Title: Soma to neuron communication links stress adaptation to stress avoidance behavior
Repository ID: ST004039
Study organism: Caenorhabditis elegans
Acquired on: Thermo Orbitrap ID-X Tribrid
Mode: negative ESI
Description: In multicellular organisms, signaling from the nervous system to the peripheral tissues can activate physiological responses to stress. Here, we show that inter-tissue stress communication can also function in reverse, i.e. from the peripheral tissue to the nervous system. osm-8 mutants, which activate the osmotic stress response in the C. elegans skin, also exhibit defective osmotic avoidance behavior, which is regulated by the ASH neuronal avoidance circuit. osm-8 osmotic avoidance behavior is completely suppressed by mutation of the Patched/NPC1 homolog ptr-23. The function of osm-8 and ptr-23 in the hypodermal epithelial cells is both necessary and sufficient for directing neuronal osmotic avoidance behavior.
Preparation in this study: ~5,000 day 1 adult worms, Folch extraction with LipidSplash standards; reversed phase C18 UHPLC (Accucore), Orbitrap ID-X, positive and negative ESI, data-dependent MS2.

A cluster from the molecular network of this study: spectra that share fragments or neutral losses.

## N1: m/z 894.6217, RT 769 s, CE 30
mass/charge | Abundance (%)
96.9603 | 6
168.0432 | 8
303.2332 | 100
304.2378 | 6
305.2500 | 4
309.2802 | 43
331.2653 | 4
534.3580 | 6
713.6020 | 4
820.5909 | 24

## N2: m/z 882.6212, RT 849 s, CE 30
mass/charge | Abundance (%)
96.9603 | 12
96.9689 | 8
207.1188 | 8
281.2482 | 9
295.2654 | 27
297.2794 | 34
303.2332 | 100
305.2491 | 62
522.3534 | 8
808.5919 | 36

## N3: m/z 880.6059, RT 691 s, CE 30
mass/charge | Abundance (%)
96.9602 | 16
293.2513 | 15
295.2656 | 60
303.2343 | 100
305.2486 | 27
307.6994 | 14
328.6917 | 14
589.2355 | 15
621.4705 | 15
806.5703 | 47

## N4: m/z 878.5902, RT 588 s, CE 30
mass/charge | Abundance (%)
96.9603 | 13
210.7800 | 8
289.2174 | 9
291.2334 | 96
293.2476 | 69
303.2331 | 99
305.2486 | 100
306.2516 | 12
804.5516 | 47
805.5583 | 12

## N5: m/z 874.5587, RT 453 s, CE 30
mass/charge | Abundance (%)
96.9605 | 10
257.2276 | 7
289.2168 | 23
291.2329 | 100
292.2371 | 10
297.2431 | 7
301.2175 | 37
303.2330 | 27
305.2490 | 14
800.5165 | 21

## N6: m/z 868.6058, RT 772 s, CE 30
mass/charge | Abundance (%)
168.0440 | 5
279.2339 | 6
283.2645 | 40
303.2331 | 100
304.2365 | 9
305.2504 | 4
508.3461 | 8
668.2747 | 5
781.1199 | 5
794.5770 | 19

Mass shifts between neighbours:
N1 = N6 +C2H2 (26.0160)
N1 = N2 +C (12.0005)
N1 = N3 +CH2 (14.0158)
N2 = N4 +H4 (4.0310)
N4 = N5 +H4 (4.0315)

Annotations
N1: PC 20:1_20:4, C48H86NO8P, [M+CH3COO]-; phosphatidylcholine by its class-specific fragments. Double-bond positions are not determined.
N6: Likely formula C46H84NO8P ([M+CH3COO]-, ion C48H87NO10P-). Likely class: Glycerophospholipids.
N2: Likely formula C47H86NO8P ([M+CH3COO]-, ion C49H89NO10P-). Likely class: Glycerophospholipids.
N3: [M+CH3COO]- of PC 19:1_20:4, C47H84NO8P (rule-based lipid annotation). Chain lengths come from the fragments; sn-positions and double-bond positions are open.
N4: Assigned ions: 305.2486 C20H33O2-, 303.2331 C20H31O2-, 293.2476 C19H33O2-, 291.2334 C19H31O2-. PC 39:6, C47H82NO8P, [M+CH3COO]-; phosphatidylcholine by its class-specific fragments.
N5: Likely formula C47H78NO8P ([M+CH3COO]-, ion C49H81NO10P-). Likely class: Glycerophospholipids.
